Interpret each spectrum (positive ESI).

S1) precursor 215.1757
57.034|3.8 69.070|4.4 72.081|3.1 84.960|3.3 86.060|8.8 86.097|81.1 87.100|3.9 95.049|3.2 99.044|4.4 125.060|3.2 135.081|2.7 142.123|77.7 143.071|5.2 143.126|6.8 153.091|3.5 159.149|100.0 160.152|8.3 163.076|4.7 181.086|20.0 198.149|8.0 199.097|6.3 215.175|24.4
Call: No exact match. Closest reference: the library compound, CCC(=O)NCCCCCNC(C)=O ([M+H]+ 201.1598), shifted by +14.0157 (+CH2). That gives C11H22N2O2 ([M+H]+). Treat the relationship as a lead only. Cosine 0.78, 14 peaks. Observed at 2.2 min.
Assigned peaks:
  215.175 = precursor
  198.149 = C11H20NO2+
  159.149 = C8H19N2O+
  142.123 = C8H16NO+
  95.049 = C6H7O+
  86.097 = C5H12N+
  86.060 = C4H8NO+
  72.081 = C4H10N+
  69.070 = C5H9+
  57.034 = C3H5O+

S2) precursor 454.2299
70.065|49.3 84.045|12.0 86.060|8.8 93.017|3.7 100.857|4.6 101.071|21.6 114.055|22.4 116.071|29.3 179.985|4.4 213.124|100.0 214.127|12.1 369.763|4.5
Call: Ion C20H32N5O7+, likely [M+H]+ of C20H31N5O7; structure open. Observed at 1.7 min.
Assigned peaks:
  213.124 = C10H17N2O3+
  116.071 = C5H10NO2+
  114.055 = C5H8NO2+
  101.071 = C4H9N2O+
  86.060 = C4H8NO+
  84.045 = C4H6NO+
  70.065 = C4H8N+
Chance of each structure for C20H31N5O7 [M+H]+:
  CC(=O)NC(C)C(=O)NC(CCC(N)=O)C(=O)N1CCCC1C(=O)N1CCCC1C(=O)O (in silico) (0.22)
  other (0.78)

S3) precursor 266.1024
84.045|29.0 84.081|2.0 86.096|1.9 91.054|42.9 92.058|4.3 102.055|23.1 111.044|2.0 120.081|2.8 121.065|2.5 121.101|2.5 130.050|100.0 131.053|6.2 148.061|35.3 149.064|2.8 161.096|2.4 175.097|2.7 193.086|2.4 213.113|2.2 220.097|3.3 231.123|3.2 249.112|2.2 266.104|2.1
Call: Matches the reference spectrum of N-Phenylacetylglutamic acid. Formula C13H15NO5, ion [M+H]+, structure O=C(O)CCC(NC(=O)Cc1ccccc1)C(=O)O. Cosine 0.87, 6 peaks. Observed at 2.5 min.
Assigned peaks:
  266.104 = precursor
  220.097 = C12H14NO3+
  148.061 = C5H10NO4+ (*NC(CCC(=O)O)C(=O)O)
  130.050 = C5H8NO3+
  102.055 = C4H8NO2+
  91.054 = C7H7+ benzyl/tropylium
  84.045 = C4H6NO+

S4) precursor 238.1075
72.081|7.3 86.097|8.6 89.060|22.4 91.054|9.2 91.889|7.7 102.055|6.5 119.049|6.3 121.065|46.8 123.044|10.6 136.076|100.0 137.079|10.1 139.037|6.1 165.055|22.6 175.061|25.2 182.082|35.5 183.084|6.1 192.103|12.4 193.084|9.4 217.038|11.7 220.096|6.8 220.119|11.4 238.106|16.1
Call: Level 3: C12H15NO4 | [M+H]+ | CCC(=O)NC(Cc1ccc(O)cc1)C(=O)O or isomer. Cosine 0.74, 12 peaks. Observed at 2.1 min.
Assigned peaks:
  238.106 = precursor
  220.096 = C12H14NO3+
  192.103 = C11H14NO2+
  182.082 = C9H12NO3+
  165.055 = C9H9O3+
  136.076 = C8H10NO+
  123.044 = C7H7O2+
  121.065 = C8H9O+
  119.049 = C8H7O+
  91.054 = C7H7+
  89.060 = C4H9O2+
  86.097 = C5H12N+
  72.081 = C4H10N+

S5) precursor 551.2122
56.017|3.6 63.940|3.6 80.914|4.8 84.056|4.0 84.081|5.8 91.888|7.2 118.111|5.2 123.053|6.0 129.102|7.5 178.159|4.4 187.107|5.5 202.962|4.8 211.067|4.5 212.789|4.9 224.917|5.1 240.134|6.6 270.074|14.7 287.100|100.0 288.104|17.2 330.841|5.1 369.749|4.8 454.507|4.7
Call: The ion is C26H32N4NaO8+. Observed at 2.0 min.
Assigned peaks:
  287.100 = C13H16N2NaO4+
  270.074 = C13H13NNaO4+
  240.134 = C11H18N3O3+
  211.067 = C4H11N4O6+
  187.107 = C8H15N2O3+
  178.159 = C12H20N+
  129.102 = C6H13N2O+
  123.053 = C4H8N2NaO+
  84.081 = C5H10N+
  84.056 = C3H6N3+

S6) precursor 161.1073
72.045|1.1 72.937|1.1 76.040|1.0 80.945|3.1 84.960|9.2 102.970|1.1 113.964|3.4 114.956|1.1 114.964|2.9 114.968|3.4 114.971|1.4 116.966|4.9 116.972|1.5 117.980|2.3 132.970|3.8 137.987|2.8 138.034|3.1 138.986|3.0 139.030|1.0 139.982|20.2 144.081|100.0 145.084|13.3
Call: Ion C10H13N2+, likely [M+H]+ of C10H12N2; structure open. Observed at 1.4 min.
Assigned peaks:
  144.081 = C10H10N+
Chance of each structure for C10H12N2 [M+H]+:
  Tryptamine, NCCc1c[nH]c2ccccc12 (0.38)
  1-(1H-indol-3-yl)ethanamine, CC(N)c1c[nH]c2ccccc12 (0.03)
  other (0.59)

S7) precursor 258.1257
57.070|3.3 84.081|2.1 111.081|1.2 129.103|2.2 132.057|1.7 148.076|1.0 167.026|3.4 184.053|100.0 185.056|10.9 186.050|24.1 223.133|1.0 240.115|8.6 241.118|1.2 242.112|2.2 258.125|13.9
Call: Ion C13H21ClNO2+, likely [M+H]+ of C13H20ClNO2; structure open. Observed at 2.5 min.
Assigned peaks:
  258.125 = precursor
  240.115 = C13H19ClNO+
  184.053 = C9H11ClNO+
Chance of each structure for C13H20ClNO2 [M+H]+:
  CC(NC(C)(C)C)C(O)c1ccc(O)c(Cl)c1 (0.45)
  other (0.55)

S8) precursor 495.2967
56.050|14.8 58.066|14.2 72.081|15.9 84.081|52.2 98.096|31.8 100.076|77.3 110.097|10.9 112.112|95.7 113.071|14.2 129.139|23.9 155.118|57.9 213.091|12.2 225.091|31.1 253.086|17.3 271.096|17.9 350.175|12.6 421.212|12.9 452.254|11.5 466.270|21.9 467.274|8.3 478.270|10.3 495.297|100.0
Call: Ion C28H39N4O4+, likely [M+H]+ of C28H38N4O4; structure open. Observed at 2.4 min.
Assigned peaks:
  495.297 = precursor
  478.270 = C28H36N3O4+
  466.270 = C27H36N3O4+
  452.254 = C26H34N3O4+
  421.212 = C25H29N2O4+
  350.175 = C22H24NO3+
  271.096 = C16H15O4+
  253.086 = C16H13O3+
  225.091 = C15H13O2+
  213.091 = C14H13O2+
  155.118 = C8H15N2O+
  129.139 = C7H17N2+
  113.071 = C5H9N2O+
  112.112 = C7H14N+
  110.097 = C7H12N+
  100.076 = C5H10NO+
  98.096 = C6H12N+
  84.081 = C5H10N+
  72.081 = C4H10N+
  58.066 = C3H8N+
  56.050 = C3H6N+
Chance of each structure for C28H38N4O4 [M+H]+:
  O=C1CC2NCCCNCCCCN(CCCN1)C(=O)CCc1ccc(O)c(c1)Oc1ccc2cc1 (in silico) (0.17)
  O=C1CC2NCCCNCCCCN(CCCN1)C(=O)C(Cc1ccc(O)cc1)c1cc2ccc1O (in silico) (0.03)
  other (0.80)

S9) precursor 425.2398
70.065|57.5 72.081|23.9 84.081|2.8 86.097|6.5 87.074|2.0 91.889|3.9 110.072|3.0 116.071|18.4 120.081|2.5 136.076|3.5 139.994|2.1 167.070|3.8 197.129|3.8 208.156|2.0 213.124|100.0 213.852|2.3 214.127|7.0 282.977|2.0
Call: The ion is C20H33N4O6+. Class: Polypeptides. Observed at 2.2 min.
Assigned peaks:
  213.124 = C10H17N2O3+
  116.071 = C5H10NO2+
  86.097 = C5H12N+
  72.081 = C4H10N+
  70.065 = C4H8N+

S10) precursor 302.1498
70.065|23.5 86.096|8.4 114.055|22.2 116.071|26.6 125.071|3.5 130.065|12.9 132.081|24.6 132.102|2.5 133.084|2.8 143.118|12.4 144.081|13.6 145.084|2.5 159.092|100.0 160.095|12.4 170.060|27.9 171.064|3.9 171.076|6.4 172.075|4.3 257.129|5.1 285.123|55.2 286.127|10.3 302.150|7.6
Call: [M+H]+ of C16H19N3O3. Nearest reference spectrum trp-pro, NC(Cc1c[nH]c2ccccc12)C(=O)N1CCCC1C(=O)O; the fit is partial, so an isomer is as likely. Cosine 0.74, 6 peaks. Observed at 2.5 min.
Assigned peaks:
  302.150 = precursor
  285.123 = C16H17N2O3+
  257.129 = C15H17N2O2+
  170.060 = C11H8NO+
  159.092 = C10H11N2+
  144.081 = C10H10N+
  132.081 = C9H10N+

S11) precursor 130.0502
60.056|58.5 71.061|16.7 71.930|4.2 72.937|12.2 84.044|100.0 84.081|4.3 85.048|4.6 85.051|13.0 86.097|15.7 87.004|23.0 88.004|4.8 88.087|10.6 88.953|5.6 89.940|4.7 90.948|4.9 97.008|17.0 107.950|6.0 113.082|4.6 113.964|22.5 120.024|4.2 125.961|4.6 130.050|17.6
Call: The ion is C5H8NO3+. May be an in-source fragment. Observed at 2.0 min.
Assigned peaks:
  130.050 = precursor
  84.044 = C4H6NO+

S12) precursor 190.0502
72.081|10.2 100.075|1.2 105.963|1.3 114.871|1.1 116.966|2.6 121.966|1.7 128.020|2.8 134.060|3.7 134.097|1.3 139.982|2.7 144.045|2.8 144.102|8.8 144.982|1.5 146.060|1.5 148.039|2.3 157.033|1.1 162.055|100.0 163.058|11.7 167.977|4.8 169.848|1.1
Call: Ion C10H8NO3+, likely [M+H]+ of C10H7NO3; structure open. Observed at 1.9 min.
Assigned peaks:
  162.055 = C9H8NO2+
Chance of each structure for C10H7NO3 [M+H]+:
  Kynurenic acid, O=C(O)c1cc(=O)c2ccccc2[nH]1 (0.30)
  8-hydroxy-2-quinolinecarboxylic acid, O=C(O)c1ccc2cccc(O)c2n1 (0.05)
  other (0.65)

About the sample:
Organism or sample type: Homo sapiens
Instrument: Q Exactive
Clinical group: schizophrenia
Material: stool
Method: positive mode, Q Exactive
Title: Schizophrenia and aging study
Accession: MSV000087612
